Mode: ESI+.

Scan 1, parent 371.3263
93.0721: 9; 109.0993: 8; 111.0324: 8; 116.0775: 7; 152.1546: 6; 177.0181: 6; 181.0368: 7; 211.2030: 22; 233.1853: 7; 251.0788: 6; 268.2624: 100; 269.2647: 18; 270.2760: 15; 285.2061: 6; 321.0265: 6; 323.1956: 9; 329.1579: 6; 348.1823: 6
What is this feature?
The ion is C21H43N2O3+. Estimated probability 0.97. tR 342 s.
Peaks:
- 233.1853 = C11H25N2O3+
- 268.2624 = C17H34NO+

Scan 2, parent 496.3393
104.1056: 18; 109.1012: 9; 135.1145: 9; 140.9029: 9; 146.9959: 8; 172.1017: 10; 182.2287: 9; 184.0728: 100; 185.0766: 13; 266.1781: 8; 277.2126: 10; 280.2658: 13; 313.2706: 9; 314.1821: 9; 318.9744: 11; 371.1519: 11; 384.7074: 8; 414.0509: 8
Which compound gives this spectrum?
lysophosphatidylcholine; LPC 16:0; C24H50NO7P; [M+H]+. tR 359 s.
Peaks:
- 109.1012 = C8H13+
- 184.0728 = C5H15NO4P+

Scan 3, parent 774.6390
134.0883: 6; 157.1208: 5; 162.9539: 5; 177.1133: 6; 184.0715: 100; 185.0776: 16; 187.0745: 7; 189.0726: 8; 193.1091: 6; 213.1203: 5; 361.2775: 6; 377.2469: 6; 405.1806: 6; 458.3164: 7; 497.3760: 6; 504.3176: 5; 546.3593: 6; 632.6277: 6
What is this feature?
ether phosphatidylcholine; PC O-36:1; C44H88NO7P; [M+H]+. tR 412 s.
Peaks:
- 187.0745 = C12H11O2+

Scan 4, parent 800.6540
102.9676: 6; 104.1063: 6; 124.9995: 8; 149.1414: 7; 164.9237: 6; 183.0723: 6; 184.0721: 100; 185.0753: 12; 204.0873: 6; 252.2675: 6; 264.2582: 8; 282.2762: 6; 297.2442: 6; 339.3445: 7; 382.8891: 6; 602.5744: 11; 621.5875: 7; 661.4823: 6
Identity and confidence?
ether phosphatidylcholine; PC O-38:2; C46H90NO7P; [M+H]+. tR 423 s.
Peaks:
- 104.1063 = C5H14NO+
- 124.9995 = C2H6O4P+
- 184.0721 = C5H15NO4P+
- 252.2675 = C17H34N+

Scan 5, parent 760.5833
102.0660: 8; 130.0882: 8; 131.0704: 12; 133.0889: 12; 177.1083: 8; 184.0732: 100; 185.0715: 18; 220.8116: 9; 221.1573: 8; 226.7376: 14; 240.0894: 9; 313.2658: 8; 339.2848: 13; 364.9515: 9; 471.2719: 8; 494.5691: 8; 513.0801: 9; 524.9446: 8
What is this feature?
PC 34:1, C42H82NO8P, [M+H]+; phosphatidylcholine by its class-specific fragments. Sum composition; the individual chains are not resolved. tR 431 s.
Peaks:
- 131.0704 = C6H11O3+
- 184.0732 = C5H15NO4P+

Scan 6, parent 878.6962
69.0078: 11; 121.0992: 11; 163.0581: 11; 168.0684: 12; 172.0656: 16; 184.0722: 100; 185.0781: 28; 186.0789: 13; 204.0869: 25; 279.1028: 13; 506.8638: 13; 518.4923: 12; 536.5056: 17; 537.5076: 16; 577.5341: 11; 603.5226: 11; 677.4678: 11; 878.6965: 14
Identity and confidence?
ether phosphatidylcholine; PC O-44:5; C52H96NO7P; [M+H]+. tR 462 s.
Peaks:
- 184.0722 = C5H15NO4P+
- 279.1028 = C18H15O3+
- 518.4923 = C34H64NO2+
- 536.5056 = C34H66NO3+
- 878.6965 = C52H97NO7P+ precursor

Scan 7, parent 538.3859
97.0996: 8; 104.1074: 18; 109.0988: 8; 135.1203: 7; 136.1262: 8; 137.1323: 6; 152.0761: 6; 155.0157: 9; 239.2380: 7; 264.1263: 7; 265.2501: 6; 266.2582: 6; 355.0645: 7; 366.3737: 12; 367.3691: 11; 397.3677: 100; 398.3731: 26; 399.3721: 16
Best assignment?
Level 3: LPE 22:0 | C27H56NO7P | [M+H]+. The spectrum gives chain length, not branching or attachment site. tR 487 s.
Peaks:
- 137.1323 = C10H17+
- 239.2380 = C16H31O+
- 366.3737 = C24H48NO+
- 397.3677 = C25H49O3+

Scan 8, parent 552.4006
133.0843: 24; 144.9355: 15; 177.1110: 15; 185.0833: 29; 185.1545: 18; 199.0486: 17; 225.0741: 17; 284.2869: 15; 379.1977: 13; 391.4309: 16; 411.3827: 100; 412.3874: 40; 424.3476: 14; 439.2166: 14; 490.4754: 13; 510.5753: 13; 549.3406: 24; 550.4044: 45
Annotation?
Level 3: LPE 23:0 | C28H58NO7P | [M+H]+. tR 518 s.
Peaks:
- 185.0833 = C12H11NO+•
- 185.1545 = C11H21O2+
- 411.3827 = C26H51O3+

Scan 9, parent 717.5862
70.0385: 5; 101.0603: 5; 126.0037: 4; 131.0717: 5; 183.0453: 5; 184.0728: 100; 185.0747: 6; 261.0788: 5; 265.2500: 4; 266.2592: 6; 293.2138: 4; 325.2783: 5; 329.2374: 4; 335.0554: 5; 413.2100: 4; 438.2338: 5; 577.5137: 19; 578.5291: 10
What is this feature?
Fragments are those of a sphingomyelin. Mass fits SM 35:1;O2, C40H81N2O6P, as [M+H]+. tR 556 s.
Peaks:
- 101.0603 = C5H9O2+
- 184.0728 = C5H15NO4P+

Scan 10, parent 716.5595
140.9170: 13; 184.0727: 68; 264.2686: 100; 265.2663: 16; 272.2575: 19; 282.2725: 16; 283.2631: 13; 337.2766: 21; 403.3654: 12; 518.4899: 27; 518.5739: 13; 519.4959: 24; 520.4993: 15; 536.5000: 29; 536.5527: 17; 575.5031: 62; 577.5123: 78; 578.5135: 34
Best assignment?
Level 3: PC O-32:2 | C40H78NO7P | [M+H]+. tR 590 s.
Peaks:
- 184.0727 = C5H15NO4P+
- 264.2686 = C18H34N+
- 272.2575 = C16H34NO2+
- 283.2631 = C18H35O2+
- 337.2766 = C24H35N+•
- 518.4899 = C34H64NO2+
- 536.5000 = C34H66NO3+
- 575.5031 = C37H67O4+

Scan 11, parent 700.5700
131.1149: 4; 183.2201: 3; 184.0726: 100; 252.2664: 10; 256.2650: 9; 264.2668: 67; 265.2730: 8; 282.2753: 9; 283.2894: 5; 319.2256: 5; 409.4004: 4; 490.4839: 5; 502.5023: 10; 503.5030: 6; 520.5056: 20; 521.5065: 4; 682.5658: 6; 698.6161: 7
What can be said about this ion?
Fragments are those of a hexosylceramide. Mass fits HexCer 18:1;O2/16:0, C40H77NO8, as [M+H]+. tR 592 s.
Peaks:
- 264.2668 = C18H34N+
- 319.2256 = C20H31O3+
- 520.5056 = C34H66NO2+

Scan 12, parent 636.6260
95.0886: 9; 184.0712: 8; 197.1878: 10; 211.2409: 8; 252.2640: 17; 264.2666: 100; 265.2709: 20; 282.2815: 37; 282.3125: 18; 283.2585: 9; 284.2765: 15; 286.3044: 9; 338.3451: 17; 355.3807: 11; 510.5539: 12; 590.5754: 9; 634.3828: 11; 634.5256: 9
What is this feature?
Head-group and chain ions give ceramide: Cer 18:1;O2/23:0, C41H81NO3, [M+H]+. tR 683 s.
Peaks:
- 211.2409 = C15H31+
- 264.2666 = C18H34N+

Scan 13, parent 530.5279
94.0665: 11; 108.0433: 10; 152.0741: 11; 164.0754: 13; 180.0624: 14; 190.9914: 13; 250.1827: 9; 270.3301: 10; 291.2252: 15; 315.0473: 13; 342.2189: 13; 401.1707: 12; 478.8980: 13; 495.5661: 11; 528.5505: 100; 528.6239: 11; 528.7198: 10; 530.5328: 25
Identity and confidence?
No confident match or formula. tR 730 s.

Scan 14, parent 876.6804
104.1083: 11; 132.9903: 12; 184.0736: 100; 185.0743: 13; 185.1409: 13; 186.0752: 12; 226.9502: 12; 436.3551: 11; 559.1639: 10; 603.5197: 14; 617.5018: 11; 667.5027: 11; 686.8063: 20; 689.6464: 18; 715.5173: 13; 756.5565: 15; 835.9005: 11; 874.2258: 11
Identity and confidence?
[M+H]+ of PC O-44:6, C52H94NO7P (rule-based lipid annotation). tR 795 s.
Peaks:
- 184.0736 = C5H15NO4P+
- 617.5018 = C39H70O3P+
- 667.5027 = C39H72O6P+

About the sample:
Source given for the study: Pseudomonas aeruginosa group
Acquired on: maXis
Health: cystic fibrosis
Material: sputum culture in artificial CF medium
Setting: pH 6
Title: WinCF pH Experiments
MassIVE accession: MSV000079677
